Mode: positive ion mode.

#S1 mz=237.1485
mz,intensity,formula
237.1483,999,precursor
219.1379,71,C14H19O2+ (H2O lost)
218.1624,22,
209.1542,90,C13H21O2+ (CO lost)
203.0824,54,
195.1382,424,C12H19O2+ (C2H2O lost)
194.0781,205,
193.1584,86,C13H21O+ (CO2 lost)
191.1430,80,C13H19O+ (CH2O2 lost)
181.0865,280,C10H13O3+ (C4H8 lost)
177.1275,138,C12H17O+ (C2H4O2 lost)
173.1323,21,C13H17+ (CH2O2 + H2O lost)
159.1170,24,C12H15+ (C2H6O3 lost)
135.1163,20,C10H15+
135.0805,203,C9H11O+
123.0805,52,C8H11O+
121.1013,26,C9H13+
121.0646,21,C8H9O+
111.0805,20,C7H11O+
109.1010,29,C8H13+
107.0856,69,C8H11+
99.0806,22,C6H11O+
95.0856,89,C7H11+
93.0698,57,C7H9+
81.0699,63,C6H9+
79.0545,23,C6H7+
71.0858,21,C5H11+
67.0545,21,C5H7+
Call: Ion formula C14H21O3+; adduct and structure open. RT = 4.7 min.
Candidates for C14H22O4 [M+H-H2O]+, with the chance of each: CCCCCc1oc(C(O)CC(=O)O)c(C)c1C (in silico) 0.13; CCCCCc1oc(CCC(=O)O)c(CO)c1C (in silico) 0.03; something else 0.84

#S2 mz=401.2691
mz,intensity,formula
401.2714,582,precursor
383.2585,999,C25H35O3+ (H2O lost)
365.2470,405,C25H33O2+ (2 H2O lost)
361.1992,305,
319.2242,414,
301.2141,158,
286.2007,266,
261.1491,82,C16H21O3+
243.1386,150,C16H19O2+
223.1485,78,C17H19+
199.1490,103,C15H19+
173.1327,163,C13H17+
161.1324,97,C12H17+
159.1175,110,C12H15+
147.1173,155,C11H15+
145.1005,91,C11H13+
143.0851,84,C11H11+
133.1011,104,C10H13+
121.1014,277,C9H13+
119.0856,78,C9H11+
109.1012,285,C8H13+
107.0857,280,C8H11+
101.0596,79,C5H9O2+
97.1012,94,C7H13+
95.0856,351,C7H11+
93.0699,127,C7H9+
81.0703,291,C6H9+
55.0548,111,C4H7+
Call: Ion formula C25H37O4+; adduct and structure open. RT = 4.7 min

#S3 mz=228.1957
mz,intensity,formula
211.1693,63,C13H23O2+ (NH3 lost)
193.1589,201,C13H21O+ (H2O + NH3 lost)
175.1483,556,C13H19+ (2 H2O + NH3 lost)
155.1426,69,C10H19O+ (C3H7NO lost)
151.1492,71,C11H19+ (C2H7NO2 lost)
147.0808,119,
133.1015,198,C10H13+ (C3H13NO2 lost)
119.0857,201,C9H11+
109.1012,425,C8H13+
105.0696,79,C8H9+
97.1013,105,C7H13+
95.0856,999,C7H11+
83.0858,541,C6H11+
81.0701,531,C6H9+
71.0857,127,C5H11+
69.0703,266,C5H9+
67.8895,45,
67.0547,292,C5H7+
59.9857,41,
57.0703,209,C4H9+
57.0339,51,C3H5O+
57.0067,46,
55.0548,85,C4H7+
Call: Ion formula C13H26NO2+; adduct and structure open. RT = 4.7 min

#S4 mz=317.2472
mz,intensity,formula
317.2473,999,precursor
299.2363,250,C21H31O+ (H2O lost)
281.2263,133,C21H29+ (2 H2O lost)
271.2054,58,C19H27O+ (C2H6O lost)
257.2264,105,C19H29+ (C2H4O2 lost)
255.2108,50,C19H27+ (C2H6O2 lost)
185.1325,39,C14H17+
175.1480,71,C13H19+
167.1066,39,C10H15O2+
161.1327,91,C12H17+
159.1170,78,C12H15+
157.1014,37,C12H13+
149.1326,419,C11H17+
149.0966,36,C10H13O+
147.1170,95,C11H15+
145.1012,49,C11H13+
135.1169,226,C10H15+
133.1012,75,C10H13+
123.1167,47,C9H15+
121.1012,107,C9H13+
119.0857,61,C9H11+
109.1013,145,C8H13+
107.0856,153,C8H11+
105.0701,46,C8H9+
95.0856,93,C7H11+
93.0700,160,C7H9+
81.0701,115,C6H9+
67.0547,85,C5H7+
Call: Ion formula C21H33O2+; adduct and structure open. RT = 4.9 min

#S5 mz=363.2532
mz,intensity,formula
363.2536,121,precursor
346.2472,89,
345.2430,711,C22H33O3+ (H2O lost)
328.2357,97,
327.2321,999,C22H31O2+ (2 H2O lost)
309.2205,247,C22H29O+ (3 H2O lost)
299.2362,181,
281.2266,161,C21H29+ (CH6O4 lost)
271.2058,305,
254.2000,106,
253.1950,583,
185.1327,84,C14H17+
173.1325,121,C13H17+
165.0916,92,C10H13O2+
161.1322,144,C12H17+
159.1171,591,C12H15+
157.1017,95,C12H13+
147.1171,206,C11H15+
145.1012,170,C11H13+
135.1171,84,C10H15+
133.1013,226,C10H13+
131.0856,139,C10H11+
121.1010,216,C9H13+
119.0856,86,C9H11+
107.0856,140,C8H11+
105.0701,199,C8H9+
95.0857,107,C7H11+
81.0702,162,C6H9+
Call: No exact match. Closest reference: Digitoxigenin, CC12CCC(O)CC1CCC1C2CCC2(C)C(C3=CC(=O)OC3)CCC12O ([M+H]+ 375.2530), shifted by -12.0000 (-C). (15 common, 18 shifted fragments) So [M+H]+ of C22H34O4. The link is tentative. RT = 4.7 min

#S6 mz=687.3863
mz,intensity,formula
356.1927,102,
355.1884,999,C20H28NaO4+
338.1818,38,
337.1772,431,C20H26NaO3+
Call: Ion formula C40H56NaO8+; adduct and structure open. RT = 4.6 min

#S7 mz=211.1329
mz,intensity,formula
211.1329,151,precursor
193.1222,661,C12H17O2+ (H2O lost)
175.1120,332,C12H15O+ (2 H2O lost)
169.1011,245,
157.1010,284,C12H13+ (3 H2O lost)
155.0860,738,
147.1171,342,C11H15+ (CH2O2 + H2O lost)
146.9619,157,
133.1013,350,C10H13+ (C2H6O3 lost)
131.0856,146,C10H11+ (C2H8O3 lost)
129.0696,268,C10H9+ (C2H10O3 lost)
128.9510,337,
119.0855,248,C9H11+ (C3H8O3 lost)
111.0806,135,C7H11O+
107.0858,158,C8H11+
105.0701,270,C8H9+
97.1014,157,C7H13+
95.0856,304,C7H11+
95.0493,510,C6H7O+
93.0700,265,C7H9+
91.0542,417,C7H7+
83.0856,499,C6H11+
83.0494,516,C5H7O+
81.0702,467,C6H9+
81.0337,999,C5H5O+
79.0543,287,C6H7+
67.0545,277,C5H7+
55.0548,292,C4H7+
Call: Ion formula C12H19O3+; adduct and structure open. RT = 4.7 min

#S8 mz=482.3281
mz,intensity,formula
447.3097,44,
446.3087,296,C27H44NO2S+ (2 H2O lost)
428.2985,224,C27H42NOS+ (3 H2O lost)
393.2789,55,
355.2636,69,C24H35O2+
337.2527,154,C24H33O+
319.2422,95,C24H31+
243.1750,50,C17H23O+
231.1749,45,C16H23O+
227.1791,60,C17H23+
227.1426,41,C16H19O+
225.1641,53,C17H21+
213.1639,70,C16H21+
211.1489,69,C16H19+
209.1331,41,C16H17+
199.1482,70,C15H19+
185.1321,47,C14H17+
174.0948,168,C8H16NOS+
159.1170,85,C12H15+
147.1165,65,C11H15+
145.1011,40,C11H13+
133.1012,56,C10H13+
121.1012,41,C9H13+
119.0858,43,C9H11+
107.0856,53,C8H11+
92.0529,283,C3H10NS+
81.0701,40,C6H9+
75.0266,999,C3H7S+
Call: C27H48NO4S+; most likely C27H47NO4S as [M+H]+. No structure assigned. RT = 4.6 min.
Candidates for C27H47NO4S [M+H]+, with the chance of each: CSCCNC(=O)CCC(C)C1CCC2C3C(O)CC4CC(O)CCC4(C)C3CC(O)C12C 0.45; CSCCNC(=O)CCC(C)C1CCC2C3C(O)C(O)C4CC(O)CCC4(C)C3CCC12C 0.14; CSCCNC(=O)CCC(C)C1C(O)CC2C3C(O)CC4CC(O)CCC4(C)C3CCC21C (in silico) 0.03; something else 0.38

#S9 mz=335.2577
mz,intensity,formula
335.2583,938,precursor
317.2473,464,C21H33O2+ (H2O lost)
299.2367,999,C21H31O+ (2 H2O lost)
281.2263,631,C21H29+ (3 H2O lost)
255.2107,233,C19H27+ (C2H8O3 lost)
199.1481,144,
187.1482,156,C14H19+
185.1326,170,
175.1483,188,C13H19+
173.1326,217,C13H17+
161.1327,355,C12H17+
159.1170,345,C12H15+
149.1326,488,C11H17+
147.1169,555,C11H15+
145.1013,200,C11H13+
135.1169,551,C10H15+
133.1012,304,C10H13+
131.0855,136,C10H11+
123.1169,199,C9H15+
121.1013,369,C9H13+
119.0856,240,C9H11+
109.1013,519,C8H13+
107.0856,542,C8H11+
105.0700,227,C8H9+
95.0856,319,C7H11+
93.0700,287,
81.0701,328,
67.0546,135,
Call: Level 3: C21H34O3 | [M+H]+ | 11-Keto-pregnanediol or isomer | CC(O)C1CCC2C3CCC4CC(O)CCC4(C)C3C(=O)CC12C. Compound class: Lipids and lipid-like molecules > Steroids and steroid derivatives. RT = 4.9 min

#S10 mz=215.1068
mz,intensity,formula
215.1071,210,precursor
181.0882,32,
172.0834,35,
138.0632,29,
137.0598,598,C8H9O2+ (C6H6 lost)
123.0441,35,
109.0651,21,
106.0733,28,
105.0700,999,C8H9+
91.0545,39,
Call: Ion formula C14H15O2+; adduct and structure open. Class: Stilbenes. RT = 4.6 min

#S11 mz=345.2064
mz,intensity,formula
345.2065,999,precursor
327.2323,84,
327.1955,63,C21H27O3+ (H2O lost)
271.2054,95,C19H27O+ (C2H2O3 lost)
253.1948,81,C19H25+ (C2H4O4 lost)
229.1224,47,C15H17O2+
217.1222,89,C14H17O2+
203.1067,745,C13H15O2+
189.1279,60,C13H17O+
189.0907,189,C12H13O2+
177.0910,79,C11H13O2+
175.1114,28,
165.0912,290,C10H13O2+
159.1168,61,C12H15+
151.1119,85,C10H15O+
149.0962,86,C10H13O+
147.1168,52,C11H15+
133.1015,68,C10H13+
123.1169,47,C9H15+
121.1012,47,C9H13+
109.1012,167,C8H13+
109.0649,58,C7H9O+
107.0859,93,C8H11+
105.0699,28,
95.0858,42,C7H11+
93.0700,64,C7H9+
81.0702,100,C6H9+
67.0547,50,C5H7+
Call: Ion formula C21H29O4+; adduct and structure open. RT = 4.7 min

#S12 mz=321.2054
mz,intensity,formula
321.2062,929,precursor
303.1948,374,C19H27O3+ (H2O lost)
293.2111,196,C18H29O3+ (CO lost)
283.1172,519,
275.2002,997,C18H27O2+ (CH2O2 lost)
257.1908,999,C18H25O+ (CH2O2 + H2O lost)
239.1796,289,C18H23+ (CH6O4 lost)
229.1953,540,C17H25+ (C2H4O4 lost)
219.1386,221,C14H19O2+
205.1221,223,C13H17O2+
189.1648,385,C14H21+
189.1271,282,C13H17O+
187.1489,257,C14H19+
177.1276,545,C12H17O+
173.1325,401,C13H17+
171.1168,556,C13H15+
161.1328,221,C12H17+
159.1169,669,C12H15+
149.0963,745,C10H13O+
147.1171,213,C11H15+
145.1014,226,C11H13+
123.1170,310,C9H15+
121.1015,277,C9H13+
107.0858,395,C8H11+
99.0805,278,C6H11O+
95.0856,235,C7H11+
91.0545,216,C7H7+
81.0702,319,C6H9+
Call: C19H29O4+; most likely C19H28O4 as [M+H]+. No structure assigned. RT = 4.5 min

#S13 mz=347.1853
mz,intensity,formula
347.1841,999,precursor
330.1779,90,
329.2476,486,
329.1754,373,C20H25O4+ (H2O lost)
311.2355,154,
301.1801,411,C19H25O3+ (CH2O2 lost)
283.1696,193,C19H23O2+ (CH2O2 + H2O lost)
255.2105,500,
251.1646,177,C15H23O3+ (C5H4O2 lost)
193.1222,103,C12H17O2+
193.0861,98,C11H13O3+
175.1486,188,C13H19+
175.1124,173,C12H15O+
173.1332,82,C13H17+
161.1328,293,C12H17+
159.1171,150,C12H15+
149.1327,88,C11H17+
147.1169,208,C11H15+
133.1014,249,C10H13+
121.1012,166,C9H13+
119.0857,214,C9H11+
109.1013,178,C8H13+
107.0858,189,C8H11+
105.0700,96,C8H9+
95.0856,96,C7H11+
93.0700,181,C7H9+
81.0702,285,C6H9+
69.0339,276,C4H5O+
Call: Ion formula C20H27O5+; adduct and structure open. RT = 4.6 min

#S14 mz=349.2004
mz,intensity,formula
349.1997,554,precursor
331.1905,226,C20H27O4+ (H2O lost)
313.2150,42,
313.1801,94,C20H25O3+ (2 H2O lost)
303.1961,212,C19H27O3+ (CH2O2 lost)
289.1779,79,
286.1883,42,
285.1852,999,C19H25O2+ (CH2O2 + H2O lost)
267.1736,84,C19H23O+ (CH6O4 lost)
257.1899,108,C18H25O+ (C2H4O4 lost)
243.1744,45,C17H23O+
239.1799,41,C18H23+
229.1231,102,C15H17O2+
225.1640,50,C17H21+
201.1278,39,
197.1326,49,C15H17+
161.1325,49,C12H17+
157.1011,46,C12H13+
149.0962,46,C10H13O+
147.1168,91,C11H15+
139.0754,371,C8H11O2+
133.1011,114,C10H13+
121.1016,53,C9H13+
119.0856,96,C9H11+
107.0852,154,C8H11+
105.0702,235,C8H9+
95.0857,121,C7H11+
93.0701,93,C7H9+
Call: C20H29O5+; most likely C20H28O5 as [M+H]+. No structure assigned. RT = 4.5 min

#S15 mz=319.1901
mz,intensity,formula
319.1910,424,precursor
301.2168,180,
301.1806,403,C19H25O3+ (H2O lost)
273.2222,244,
273.1862,145,C18H25O2+ (CH2O2 lost)
255.2118,183,
219.1020,126,C13H15O3+
217.1603,100,
205.1235,121,
203.1070,926,C13H15O2+
191.1072,190,C12H15O2+
189.0920,161,C12H13O2+
177.0913,361,C11H13O2+
171.1172,105,C13H15+
165.0913,999,C10H13O2+
163.1120,100,C11H15O+
151.0761,116,C9H11O2+
149.0964,211,C10H13O+
147.1174,114,C11H15+
121.1017,111,C9H13+
119.0861,111,C9H11+
109.1016,161,C8H13+
107.0861,145,C8H11+
97.1013,407,C7H13+
95.0860,158,C7H11+
93.0704,166,C7H9+
81.0704,103,C6H9+
55.0549,148,C4H7+
Call: Ion formula C19H27O4+; adduct and structure open. RT = 4.7 min

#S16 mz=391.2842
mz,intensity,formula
391.2872,85,precursor
373.2741,413,C24H37O3+ (H2O lost)
356.2673,83,
355.2635,999,C24H35O2+ (2 H2O lost)
337.2526,225,C24H33O+ (3 H2O lost)
319.2433,87,C24H31+ (H8O4 lost)
213.1638,85,C16H21+
199.1481,105,C15H19+
187.1481,70,C14H19+
185.1321,60,C14H17+
175.1480,62,C13H19+
173.1327,148,C13H17+
161.1327,124,C12H17+
159.1171,478,C12H15+
149.1327,68,C11H17+
147.1167,136,C11H15+
145.1013,169,C11H13+
135.1169,92,C10H15+
133.1013,174,C10H13+
131.0857,103,C10H11+
121.1014,82,C9H13+
119.0854,84,C9H11+
109.1014,60,C8H13+
107.0857,132,C8H11+
105.0700,180,C8H9+
95.0858,127,C7H11+
93.0700,67,C7H9+
81.0701,168,C6H9+
Call: C24H39O4+; most likely C24H38O4 as [M+H]+. No structure assigned. Class: Steroids and steroid derivatives. RT = 4.7 min.
Candidates for C24H38O4 [M+H]+, with the chance of each: CC(CCC(=O)O)C1CCC2C3CC(=O)C4CC(O)CCC4(C)C3CCC12C 0.09; 3beta,7beta-Dihydroxychol-5-en-24-oic Acid, CC(CCC(=O)O)C1CCC2C3C(O)C=C4CC(O)CCC4(C)C3CCC12C 0.05; something else 0.86

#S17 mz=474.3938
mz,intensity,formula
474.3949,999,precursor
456.3847,53,C30H50NO2+ (H2O lost)
217.1596,53,C15H21O+
205.1591,54,C14H21O+
203.1786,55,
203.1439,129,C14H19O+
189.1271,55,C13H17O+
175.1483,103,C13H19+
175.1123,49,C12H15O+
161.1328,99,C12H17+
161.0964,48,C11H13O+
149.1325,121,C11H17+
149.0963,100,C10H13O+
147.1170,140,C11H15+
145.1015,123,C11H13+
137.1328,47,C10H17+
135.1168,167,C10H15+
135.0806,210,C9H11O+
133.1015,119,C10H13+
127.1118,47,C8H15O+
123.1168,125,C9H15+
121.1012,142,C9H13+
119.0856,157,C9H11+
109.1012,258,C8H13+
107.0856,135,C8H11+
95.0855,238,C7H11+
93.0700,101,C7H9+
81.0701,113,C6H9+
Call: Ion formula C30H52NO3+; adduct and structure open. RT = 4.8 min

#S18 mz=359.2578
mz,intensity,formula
359.2590,254,precursor
341.2478,999,C23H33O2+ (H2O lost)
323.2377,184,C23H31O+ (2 H2O lost)
305.2244,54,
247.1693,93,
234.1127,48,
213.1642,62,C16H21+
213.1280,83,C15H17O+
201.1640,50,C15H21+
199.1478,187,C15H19+
185.1320,85,C14H17+
173.1318,63,C13H17+
171.1176,81,C13H15+
161.1321,68,C12H17+
159.1176,153,C12H15+
157.1016,68,C12H13+
147.1170,62,C11H15+
145.1015,213,C11H13+
133.1019,64,C10H13+
121.1012,179,C9H13+
119.0856,61,C9H11+
109.1013,143,C8H13+
107.0859,92,C8H11+
105.0699,156,C8H9+
101.0592,48,C5H9O2+
95.0856,71,C7H11+
93.0703,83,C7H9+
81.0701,81,C6H9+
Call: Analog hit: Muricholic acid | CC(CCC(=O)O)C1CCC2C3C(O)C(O)C4CC(O)CCC4(C)C3CCC12C | [M+H-2H2O]+ | delta -14.0157 | -CH2. (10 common, 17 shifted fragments) Ion formula C23H35O3+. Treat the relationship as a lead only. RT = 4.5 min

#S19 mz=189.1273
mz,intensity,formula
189.1275,999,precursor
171.1176,38,C13H15+ (H2O lost)
161.1330,6,
161.0969,6,
148.0846,7,
147.1168,6,
147.0806,203,C10H11O+ (C3H6 lost)
143.0853,40,C11H11+ (C2H6O lost)
133.0648,143,C9H9O+ (C4H8 lost)
129.0700,7,
121.0649,88,C8H9O+ (C5H8 lost)
119.0854,14,C9H11+ (C4H6O lost)
107.0493,26,C7H7O+ (C6H10 lost)
105.0700,18,C8H9+ (C5H8O lost)
81.0701,6,
Call: Ion formula C13H17O+; adduct and structure open. RT = 4.6 min

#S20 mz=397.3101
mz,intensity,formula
397.3131,769,precursor
379.3025,640,
379.2600,921,
356.1929,430,
355.1896,434,
271.1685,238,C18H23O2+
267.1746,235,C19H23O+
187.1479,205,C14H19+
175.1124,200,C12H15O+
171.1171,219,C13H15+
161.1333,472,C12H17+
159.1168,391,C12H15+
157.1022,208,C12H13+
147.1171,794,C11H15+
145.1011,218,C11H13+
133.1012,509,C10H13+
123.1173,223,C9H15+
121.1011,242,C9H13+
119.0856,215,C9H11+
113.0961,521,C7H13O+
109.1015,999,C8H13+
107.0856,512,C8H11+
95.0857,907,C7H11+
93.0701,390,C7H9+
83.0857,233,C6H11+
81.0703,771,C6H9+
69.0703,229,C5H9+
57.0341,382,C3H5O+
Call: Ion formula C27H41O2+; adduct and structure open. Class: Steroids and steroid derivatives. RT = 4.7 min

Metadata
Organism or sample type: Rattus norvegicus
Acquired on: Q Exactive
Preparation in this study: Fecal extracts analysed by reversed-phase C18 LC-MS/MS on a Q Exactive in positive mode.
Setting: chronic disruption of rhythms
Treatment: prebiotic diet
Material: feces
Data set: ONR Primary - Rat - fecal
